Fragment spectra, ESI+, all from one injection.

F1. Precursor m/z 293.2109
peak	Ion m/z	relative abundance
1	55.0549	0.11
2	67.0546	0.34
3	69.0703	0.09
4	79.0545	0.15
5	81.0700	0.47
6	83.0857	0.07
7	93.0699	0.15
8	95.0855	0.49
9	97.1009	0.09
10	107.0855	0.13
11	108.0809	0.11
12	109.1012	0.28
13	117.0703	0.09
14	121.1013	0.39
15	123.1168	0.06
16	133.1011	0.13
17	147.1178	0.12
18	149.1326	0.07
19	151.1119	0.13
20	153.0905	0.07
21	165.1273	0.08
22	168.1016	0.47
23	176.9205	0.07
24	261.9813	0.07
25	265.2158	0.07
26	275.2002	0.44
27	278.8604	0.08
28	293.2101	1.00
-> The ion is C18H29O3+. Estimated probability 1.00. Retention time: 4.3 min.
Peak assignments: m/z 293.2101 C18H29O3+ precursor; m/z 275.2002 C18H27O2+ loss of H2O; m/z 265.2158 C17H29O2+ loss of CO; m/z 165.1273 C11H17O+; m/z 153.0905 C9H13O2+; m/z 151.1119 C10H15O+; m/z 149.1326 C11H17+; m/z 147.1178 C11H15+; m/z 133.1011 C10H13+; m/z 123.1168 C9H15+; m/z 121.1013 C9H13+; m/z 117.0703 C9H9+; m/z 109.1012 C8H13+; m/z 107.0855 C8H11+; m/z 97.1009 C7H13+; m/z 95.0855 C7H11+; m/z 93.0699 C7H9+; m/z 83.0857 C6H11+; m/z 81.0700 C6H9+; m/z 79.0545 C6H7+; m/z 69.0703 C5H9+; m/z 67.0546 C5H7+; m/z 55.0549 C4H7+

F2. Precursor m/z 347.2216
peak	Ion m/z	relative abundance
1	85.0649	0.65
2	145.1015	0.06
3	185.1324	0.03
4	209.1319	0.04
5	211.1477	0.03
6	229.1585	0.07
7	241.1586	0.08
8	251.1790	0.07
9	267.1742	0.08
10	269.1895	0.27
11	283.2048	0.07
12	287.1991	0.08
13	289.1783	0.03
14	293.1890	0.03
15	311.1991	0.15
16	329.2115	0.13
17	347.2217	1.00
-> Likely formula C21H30O4 ([M+H]+, ion C21H31O4+). Class: Steroids and steroid derivatives. Estimated probability 0.96. Retention time: 4.3 min.
Peak assignments: m/z 347.2217 C21H31O4+ precursor; m/z 329.2115 C21H29O3+ loss of H2O; m/z 293.1890 C21H25O+ loss of 3 H2O; m/z 283.2048 C20H27O+ loss of CH2O2 + H2O; m/z 269.1895 C19H25O+ loss of C2H6O3; m/z 267.1742 C19H23O+ loss of C2H8O3; m/z 251.1790 C19H23+ loss of C2H8O4; m/z 241.1586 C17H21O+; m/z 229.1585 C16H21O+; m/z 211.1477 C16H19+; m/z 185.1324 C14H17+; m/z 145.1015 C11H13+; m/z 85.0649 C5H9O+
Possible structures for C21H30O4 [M+H]+ (probability): 0.11 CC(=O)C1CCC2C3=CC(=O)C4CC(O)CCC4(C)C3C(O)CC12C; 0.06 CC(=O)C1CCC2C3=CC(=O)C4CC(O)C(O)CC4(C)C3CCC12C; 0.05 CC(=O)C1CCC2C3C(=O)C=C4CC(O)CCC4(C)C3C(O)CC12C; 0.04 CC(=O)C1CCC2C3CC(O)C4=CC(=O)CC(O)C4(C)C3CCC12C; 0.74 other

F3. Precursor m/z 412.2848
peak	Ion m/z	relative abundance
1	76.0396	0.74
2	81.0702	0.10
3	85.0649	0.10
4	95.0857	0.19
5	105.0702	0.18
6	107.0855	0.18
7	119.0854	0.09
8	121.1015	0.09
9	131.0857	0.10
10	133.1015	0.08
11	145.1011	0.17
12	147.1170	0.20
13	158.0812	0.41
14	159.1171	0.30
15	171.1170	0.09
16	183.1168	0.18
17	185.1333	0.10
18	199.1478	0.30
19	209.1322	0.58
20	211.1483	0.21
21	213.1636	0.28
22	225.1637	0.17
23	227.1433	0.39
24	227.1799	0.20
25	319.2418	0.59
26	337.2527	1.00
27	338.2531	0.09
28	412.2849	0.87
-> The ion is C26H38NO3+. Class: Steroids and steroid derivatives. Estimated probability 0.99. Retention time: 4.5 min.
Peak assignments: m/z 412.2849 C26H38NO3+ precursor; m/z 337.2527 C24H33O+ loss of C2H5NO2; m/z 319.2418 C24H31+ loss of C2H7NO3; m/z 227.1799 C17H23+; m/z 227.1433 C16H19O+; m/z 225.1637 C17H21+; m/z 213.1636 C16H21+; m/z 211.1483 C16H19+; m/z 209.1322 C16H17+; m/z 199.1478 C15H19+; m/z 185.1333 C14H17+; m/z 183.1168 C14H15+; m/z 171.1170 C13H15+; m/z 159.1171 C12H15+; m/z 158.0812 C7H12NO3+; m/z 147.1170 C11H15+; m/z 145.1011 C11H13+; m/z 133.1015 C10H13+; m/z 131.0857 C10H11+; m/z 121.1015 C9H13+; m/z 119.0854 C9H11+; m/z 107.0855 C8H11+; m/z 105.0702 C8H9+; m/z 95.0857 C7H11+; m/z 85.0649 C5H9O+; m/z 81.0702 C6H9+; m/z 76.0396 C2H6NO2+

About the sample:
Organism or sample type: Rattus
Instrument: Q Exactive
Preparation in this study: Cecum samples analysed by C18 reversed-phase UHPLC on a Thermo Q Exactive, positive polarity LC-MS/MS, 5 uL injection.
Material: cecum
Method: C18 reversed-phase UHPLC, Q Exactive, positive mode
Dataset: SEED - Rat Cecum
